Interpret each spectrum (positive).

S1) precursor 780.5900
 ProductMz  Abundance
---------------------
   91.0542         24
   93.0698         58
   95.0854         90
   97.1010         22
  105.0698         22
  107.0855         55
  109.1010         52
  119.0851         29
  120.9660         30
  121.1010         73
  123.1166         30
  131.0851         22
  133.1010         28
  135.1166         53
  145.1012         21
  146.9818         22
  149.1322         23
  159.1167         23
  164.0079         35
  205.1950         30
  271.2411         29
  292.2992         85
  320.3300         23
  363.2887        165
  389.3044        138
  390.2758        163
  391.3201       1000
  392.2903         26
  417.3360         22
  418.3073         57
Ion C45H83NO7P+, likely [M+H]+ of C45H82NO7P; structure open. Class: Glycerophospholipids. RT 3710 s.
Peak assignments: 418.3073 C22H45NO4P+ | 391.3201 C25H43O3+ | 390.2758 C20H41NO4P+ | 389.3044 C25H41O3+ | 363.2887 C23H39O3+ | 292.2992 C20H38N+ | 135.1166 C10H15+ | 121.1010 C9H13+ | 109.1010 C8H13+ | 107.0855 C8H11+ | 95.0854 C7H11+ | 93.0698 C7H9+

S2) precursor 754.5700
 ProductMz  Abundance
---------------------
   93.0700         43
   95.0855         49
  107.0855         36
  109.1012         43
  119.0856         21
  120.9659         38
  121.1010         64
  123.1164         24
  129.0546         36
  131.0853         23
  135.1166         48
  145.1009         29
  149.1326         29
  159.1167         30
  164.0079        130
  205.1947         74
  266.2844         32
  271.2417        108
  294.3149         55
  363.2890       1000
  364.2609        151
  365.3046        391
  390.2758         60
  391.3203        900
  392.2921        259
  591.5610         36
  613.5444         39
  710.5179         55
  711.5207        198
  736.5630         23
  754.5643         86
Lipid PE O-38:4 (C43H80NO7P, [M+H]+), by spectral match. Only the total of carbons and double bonds is known. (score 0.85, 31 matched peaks). RT 3718 s.
Peak assignments: 392.2921 C20H43NO4P+ | 391.3203 C25H43O3+ | 365.3046 C23H41O3+ | 364.2609 C18H39NO4P+ | 363.2890 C23H39O3+ | 294.3149 C20H40N+ | 271.2417 C20H31+ | 266.2844 C18H36N+ | 205.1947 C15H25+ | 159.1167 C12H15+ | 149.1326 C11H17+ | 145.1009 C11H13+ | 135.1166 C10H15+ | 131.0853 C10H11+ | 129.0546 C6H9O3+ | 123.1164 C9H15+ | 121.1010 C9H13+ | 119.0856 C9H11+ | 109.1012 C8H13+ | 107.0855 C8H11+ | 95.0855 C7H11+ | 93.0700 C7H9+

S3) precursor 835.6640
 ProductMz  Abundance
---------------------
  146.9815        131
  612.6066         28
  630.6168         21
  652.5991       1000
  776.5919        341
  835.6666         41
[M+Na]+ of SM 42:2;O2, C47H93N2O6P. RT 3731 s.
Peak assignments: 835.6666 C47H93N2NaO6P+ precursor | 776.5919 C44H84NNaO6P+ (loss of C3H9N) | 146.9815 C2H5NaO4P+

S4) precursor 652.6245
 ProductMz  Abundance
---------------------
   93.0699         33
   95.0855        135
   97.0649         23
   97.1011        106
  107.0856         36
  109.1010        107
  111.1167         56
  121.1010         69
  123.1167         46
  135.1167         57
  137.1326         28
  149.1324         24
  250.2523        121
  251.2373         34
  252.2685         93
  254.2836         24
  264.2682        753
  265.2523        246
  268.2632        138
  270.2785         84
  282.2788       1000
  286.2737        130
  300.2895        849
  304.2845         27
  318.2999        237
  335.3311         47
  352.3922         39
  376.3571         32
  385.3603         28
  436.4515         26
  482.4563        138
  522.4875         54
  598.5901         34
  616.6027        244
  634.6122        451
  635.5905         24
Ion C41H82NO4+; neutral C41H81NO4, RDBE 2; structure open. RT 3742 s.
Peak assignments: 634.6122 C41H80NO3+ (loss of H2O) | 616.6027 C41H78NO2+ (loss of 2 H2O) | 522.4875 C33H64NO3+ | 482.4563 C30H60NO3+ | 335.3311 C23H43O+ | 318.2999 C18H40NO3+ | 300.2895 C18H38NO2+ | 286.2737 C17H36NO2+ | 282.2788 C18H36NO+ | 270.2785 C17H36NO+ | 268.2632 C17H34NO+ | 265.2523 C18H33O+ | 264.2682 C18H34N+ | 252.2685 C17H34N+ | 250.2523 C17H32N+ | 135.1167 C10H15+ | 123.1167 C9H15+ | 121.1010 C9H13+ | 111.1167 C8H15+ | 109.1010 C8H13+ | 97.1011 C7H13+ | 95.0855 C7H11+

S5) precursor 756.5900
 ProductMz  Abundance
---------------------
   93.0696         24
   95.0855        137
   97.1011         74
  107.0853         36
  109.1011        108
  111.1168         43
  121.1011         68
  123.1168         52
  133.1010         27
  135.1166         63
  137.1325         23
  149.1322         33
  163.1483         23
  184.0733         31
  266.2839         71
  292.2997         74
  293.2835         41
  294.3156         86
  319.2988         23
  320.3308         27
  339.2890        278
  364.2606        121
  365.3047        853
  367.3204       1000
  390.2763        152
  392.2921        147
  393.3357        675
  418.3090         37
Ion formula C43H83NO7P+; adduct and structure open. RT 3744 s.
Peak assignments: 393.3357 C25H45O3+ | 390.2763 C20H41NO4P+ | 367.3204 C23H43O3+ | 365.3047 C23H41O3+ | 364.2606 C18H39NO4P+ | 339.2890 C21H39O3+ | 294.3156 C20H40N+ | 293.2835 C20H37O+ | 292.2997 C20H38N+ | 266.2839 C18H36N+ | 135.1166 C10H15+ | 123.1168 C9H15+ | 121.1011 C9H13+ | 111.1168 C8H15+ | 109.1011 C8H13+ | 97.1011 C7H13+ | 95.0855 C7H11+

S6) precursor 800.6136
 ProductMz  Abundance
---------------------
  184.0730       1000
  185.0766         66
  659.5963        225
Ion formula C45H87NO8P+; adduct and structure open. RT 3773 s.
Peak assignments: 659.5963 C43H79O4+ | 184.0730 C5H15NO4P+

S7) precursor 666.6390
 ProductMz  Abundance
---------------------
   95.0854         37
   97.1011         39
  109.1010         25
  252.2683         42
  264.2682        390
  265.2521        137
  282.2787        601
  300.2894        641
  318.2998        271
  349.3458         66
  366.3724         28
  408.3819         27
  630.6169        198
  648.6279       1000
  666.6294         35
Ion C42H84NO4+, likely [M+H]+ of C42H83NO4; structure open. RT 3786 s.
Peak assignments: 648.6279 C42H82NO3+ (loss of H2O) | 630.6169 C42H80NO2+ (loss of 2 H2O) | 349.3458 C24H45O+ | 318.2998 C18H40NO3+ | 300.2894 C18H38NO2+ | 282.2787 C18H36NO+ | 265.2521 C18H33O+ | 264.2682 C18H34N+ | 252.2683 C17H34N+

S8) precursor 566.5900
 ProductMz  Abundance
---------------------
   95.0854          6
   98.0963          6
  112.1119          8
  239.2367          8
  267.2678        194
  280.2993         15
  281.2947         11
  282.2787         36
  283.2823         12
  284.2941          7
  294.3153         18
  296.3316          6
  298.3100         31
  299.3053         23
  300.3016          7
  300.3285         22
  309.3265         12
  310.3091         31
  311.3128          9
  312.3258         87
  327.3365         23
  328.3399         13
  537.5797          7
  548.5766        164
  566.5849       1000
Ion C37H76NO2+, likely [M+H]+ of C37H75NO2; structure open. RT 3790 s.
Peak assignments: 566.5849 C37H76NO2+ precursor | 548.5766 C37H74NO+ (loss of H2O) | 312.3258 C20H42NO+ | 310.3091 C20H40NO+ | 298.3100 C19H40NO+ | 294.3153 C20H40N+ | 282.2787 C18H36NO+ | 280.2993 C19H38N+ | 267.2678 C18H35O+ | 112.1119 C7H14N+

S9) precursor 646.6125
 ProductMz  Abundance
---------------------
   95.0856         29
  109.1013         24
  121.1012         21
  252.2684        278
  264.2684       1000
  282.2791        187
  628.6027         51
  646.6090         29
Cer 18:1;O2/24:2, C42H79NO3, [M+H]+; ceramide by its class-specific fragments. Double-bond positions are not determined. RT 3792 s.
Peak assignments: 646.6090 C42H80NO3+ precursor | 628.6027 C42H78NO2+ (loss of H2O) | 282.2791 C18H36NO+ | 264.2684 C18H34N+ | 252.2684 C17H34N+

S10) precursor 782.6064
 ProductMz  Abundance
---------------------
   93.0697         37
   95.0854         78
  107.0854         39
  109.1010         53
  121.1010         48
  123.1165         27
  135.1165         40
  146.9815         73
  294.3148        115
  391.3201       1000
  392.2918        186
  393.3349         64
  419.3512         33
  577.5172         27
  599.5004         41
Ion formula C45H85NO7P+; adduct and structure open. RT 3796 s.
Peak assignments: 599.5004 C39H67O4+ | 393.3349 C25H45O3+ | 392.2918 C20H43NO4P+ | 391.3201 C25H43O3+ | 294.3148 C20H40N+ | 121.1010 C9H13+ | 109.1010 C8H13+ | 95.0854 C7H11+

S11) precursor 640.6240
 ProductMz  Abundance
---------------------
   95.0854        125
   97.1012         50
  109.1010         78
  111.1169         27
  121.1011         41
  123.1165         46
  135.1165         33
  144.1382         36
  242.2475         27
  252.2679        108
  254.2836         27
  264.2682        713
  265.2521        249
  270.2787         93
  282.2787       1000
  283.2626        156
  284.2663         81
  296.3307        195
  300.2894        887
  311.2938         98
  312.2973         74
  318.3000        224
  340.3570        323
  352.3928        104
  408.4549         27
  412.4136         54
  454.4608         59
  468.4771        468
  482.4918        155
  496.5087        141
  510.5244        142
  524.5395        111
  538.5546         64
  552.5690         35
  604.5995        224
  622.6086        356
Ion C40H82NO4+, likely [M+H]+ of C40H81NO4; structure open. RT 3797 s.
Peak assignments: 604.5995 C40H78NO2+ (loss of 2 H2O) | 538.5546 C35H72NO2+ | 524.5395 C34H70NO2+ | 510.5244 C33H68NO2+ | 496.5087 C32H66NO2+ | 482.4918 C31H64NO2+ | 468.4771 C30H62NO2+ | 454.4608 C29H60NO2+ | 412.4136 C26H54NO2+ | 352.3928 C24H50N+ | 340.3570 C22H46NO+ | 318.3000 C18H40NO3+ | 311.2938 C20H39O2+ | 300.2894 C18H38NO2+ | 296.3307 C20H42N+ | 283.2626 C18H35O2+ | 282.2787 C18H36NO+ | 270.2787 C17H36NO+ | 265.2521 C18H33O+ | 264.2682 C18H34N+ | 252.2679 C17H34N+ | 123.1165 C9H15+ | 121.1011 C9H13+ | 109.1010 C8H13+ | 97.1012 C7H13+ | 95.0854 C7H11+

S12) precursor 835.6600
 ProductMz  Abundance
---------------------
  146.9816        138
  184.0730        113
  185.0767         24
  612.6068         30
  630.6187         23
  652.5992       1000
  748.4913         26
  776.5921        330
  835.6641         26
Ion C47H93N2NaO6P+, likely [M+Na]+ of C47H93N2O6P; structure open. RT 3802 s.
Peak assignments: 835.6641 C47H93N2NaO6P+ precursor | 776.5921 C44H84NNaO6P+ (loss of C3H9N) | 146.9816 C2H5NaO4P+

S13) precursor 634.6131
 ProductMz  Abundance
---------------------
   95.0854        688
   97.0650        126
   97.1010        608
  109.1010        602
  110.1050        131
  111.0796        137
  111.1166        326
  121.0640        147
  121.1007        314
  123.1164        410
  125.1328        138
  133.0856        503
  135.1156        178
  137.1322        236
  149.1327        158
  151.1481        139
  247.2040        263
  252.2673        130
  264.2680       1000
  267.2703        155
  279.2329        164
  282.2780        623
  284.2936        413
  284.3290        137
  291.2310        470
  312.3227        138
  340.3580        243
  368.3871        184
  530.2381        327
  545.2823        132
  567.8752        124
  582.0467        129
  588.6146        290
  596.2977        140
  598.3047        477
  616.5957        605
ceramide; Cer 18:1;O2/23:1; C41H79NO3; [M+H]+. Double-bond positions are not determined. RT 3807 s.
Peak assignments: 368.3871 C24H50NO+ | 340.3580 C22H46NO+ | 291.2310 C19H31O2+ | 284.2936 C18H38NO+ | 282.2780 C18H36NO+ | 279.2329 C18H31O2+ | 264.2680 C18H34N+ | 252.2673 C17H34N+ | 247.2040 C17H27O+ | 151.1481 C11H19+ | 149.1327 C11H17+ | 137.1322 C10H17+ | 125.1328 C9H17+ | 123.1164 C9H15+ | 121.1007 C9H13+ | 121.0640 C8H9O+ | 111.1166 C8H15+ | 111.0796 C7H11O+ | 109.1010 C8H13+ | 97.1010 C7H13+ | 97.0650 C6H9O+ | 95.0854 C7H11+

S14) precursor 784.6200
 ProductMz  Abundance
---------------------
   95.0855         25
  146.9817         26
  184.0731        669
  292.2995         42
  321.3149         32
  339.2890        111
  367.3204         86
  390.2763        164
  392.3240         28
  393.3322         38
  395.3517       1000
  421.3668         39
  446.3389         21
Ion C45H87NO7P+, likely [M+H]+ of C45H86NO7P; structure open. RT 3834 s.
Peak assignments: 395.3517 C25H47O3+ | 390.2763 C20H41NO4P+ | 367.3204 C23H43O3+ | 339.2890 C21H39O3+ | 292.2995 C20H38N+ | 184.0731 C5H15NO4P+

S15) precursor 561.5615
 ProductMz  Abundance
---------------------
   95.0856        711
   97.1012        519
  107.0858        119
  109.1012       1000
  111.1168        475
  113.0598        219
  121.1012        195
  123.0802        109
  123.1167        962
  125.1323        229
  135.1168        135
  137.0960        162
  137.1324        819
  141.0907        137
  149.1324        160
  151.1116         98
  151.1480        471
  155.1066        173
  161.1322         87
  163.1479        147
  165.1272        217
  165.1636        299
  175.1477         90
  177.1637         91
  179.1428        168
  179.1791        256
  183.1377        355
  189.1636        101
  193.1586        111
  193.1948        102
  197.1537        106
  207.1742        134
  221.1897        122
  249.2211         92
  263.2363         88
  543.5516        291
Best ion formula, uncertain: C38H73O2+. RT 3841 s.
Peak assignments: 543.5516 C38H71O+ (loss of H2O) | 263.2363 C18H31O+ | 249.2211 C17H29O+ | 221.1897 C15H25O+ | 207.1742 C14H23O+ | 197.1537 C12H21O2+ | 193.1948 C14H25+ | 193.1586 C13H21O+ | 189.1636 C14H21+ | 183.1377 C11H19O2+ | 179.1791 C13H23+ | 179.1428 C12H19O+ | 177.1637 C13H21+ | 175.1477 C13H19+ | 165.1636 C12H21+ | 165.1272 C11H17O+ | 163.1479 C12H19+ | 161.1322 C12H17+ | 155.1066 C9H15O2+ | 151.1480 C11H19+ | 151.1116 C10H15O+ | 149.1324 C11H17+ | 141.0907 C8H13O2+ | 137.1324 C10H17+ | 137.0960 C9H13O+ | 135.1168 C10H15+ | 125.1323 C9H17+ | 123.1167 C9H15+ | 123.0802 C8H11O+ | 121.1012 C9H13+ | 113.0598 C6H9O2+ | 111.1168 C8H15+ | 109.1012 C8H13+ | 107.0858 C8H11+ | 97.1012 C7H13+ | 95.0856 C7H11+

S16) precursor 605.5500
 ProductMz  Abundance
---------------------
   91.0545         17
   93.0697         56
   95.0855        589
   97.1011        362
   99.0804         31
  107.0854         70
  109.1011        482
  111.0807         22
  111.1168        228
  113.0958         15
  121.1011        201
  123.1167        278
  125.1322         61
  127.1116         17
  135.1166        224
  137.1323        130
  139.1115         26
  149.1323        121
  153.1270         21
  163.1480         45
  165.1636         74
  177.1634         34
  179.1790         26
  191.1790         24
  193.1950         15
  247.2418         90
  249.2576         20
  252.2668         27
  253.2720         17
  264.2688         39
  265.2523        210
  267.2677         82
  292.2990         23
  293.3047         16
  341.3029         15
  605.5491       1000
Ion formula C39H73O4+; adduct and structure open. RT 3844 s.
Peak assignments: 605.5491 C39H73O4+ precursor | 267.2677 C18H35O+ | 265.2523 C18H33O+ | 247.2418 C18H31+ | 191.1790 C14H23+ | 179.1790 C13H23+ | 177.1634 C13H21+ | 165.1636 C12H21+ | 163.1480 C12H19+ | 149.1323 C11H17+ | 139.1115 C9H15O+ | 137.1323 C10H17+ | 135.1166 C10H15+ | 125.1322 C9H17+ | 123.1167 C9H15+ | 121.1011 C9H13+ | 111.1168 C8H15+ | 109.1011 C8H13+ | 107.0854 C8H11+ | 99.0804 C6H11O+ | 97.1011 C7H13+ | 95.0855 C7H11+ | 93.0697 C7H9+

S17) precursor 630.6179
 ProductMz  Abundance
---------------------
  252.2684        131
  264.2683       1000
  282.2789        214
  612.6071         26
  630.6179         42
Head-group and chain ions give ceramide: Cer 18:1;O2/24:1, C42H81NO3, [M+H-H2O]+. Double-bond positions are not determined. RT 3848 s.
Peak assignments: 630.6179 C42H80NO2+ precursor | 282.2789 C18H36NO+ | 264.2683 C18H34N+ | 252.2684 C17H34N+

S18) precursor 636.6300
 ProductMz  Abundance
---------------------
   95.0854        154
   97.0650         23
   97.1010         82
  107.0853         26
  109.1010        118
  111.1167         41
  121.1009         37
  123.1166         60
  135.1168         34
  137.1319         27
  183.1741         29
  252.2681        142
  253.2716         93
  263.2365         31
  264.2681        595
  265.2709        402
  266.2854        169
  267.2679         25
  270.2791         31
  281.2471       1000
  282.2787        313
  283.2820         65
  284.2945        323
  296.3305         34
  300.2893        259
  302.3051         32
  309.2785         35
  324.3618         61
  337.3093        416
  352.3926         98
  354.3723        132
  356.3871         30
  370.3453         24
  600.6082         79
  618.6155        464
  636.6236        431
Level 3: Cer 18:1;O2/23:0 | C41H81NO3 | [M+H]+. Double-bond positions are not determined. RT 3855 s.
Peak assignments: 636.6236 C41H82NO3+ precursor | 618.6155 C41H80NO2+ (loss of H2O) | 600.6082 C41H78NO+ (loss of 2 H2O) | 354.3723 C23H48NO+ | 352.3926 C24H50N+ | 337.3093 C22H41O2+ | 324.3618 C22H46N+ | 300.2893 C18H38NO2+ | 284.2945 C18H38NO+ | 282.2787 C18H36NO+ | 281.2471 C18H33O2+ | 264.2681 C18H34N+ | 252.2681 C17H34N+ | 123.1166 C9H15+ | 111.1167 C8H15+ | 109.1010 C8H13+ | 97.1010 C7H13+ | 95.0854 C7H11+

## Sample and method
Organism or sample type: Homo sapiens
MS platform: LTQ Orbitrap Velos
Study design: Lipidomics of primary human airway epithelial cells infected with recombinant icMERS-CoV or mock-treated, sampled over a 0 to 48 h time course. The design compares infected with time-matched mock cells to define the host lipid response.
This injection: material: primary human airway epithelial cells; treatment: mock infection; extract: MPLEx chloroform/methanol, lipid phase; time: 48 h; method: lipidomics, positive mode, LC-MS/MS, LTQ Orbitrap Velos
Project: Primary human airway epithelial cells lipidome response to an icMERS coronavirus
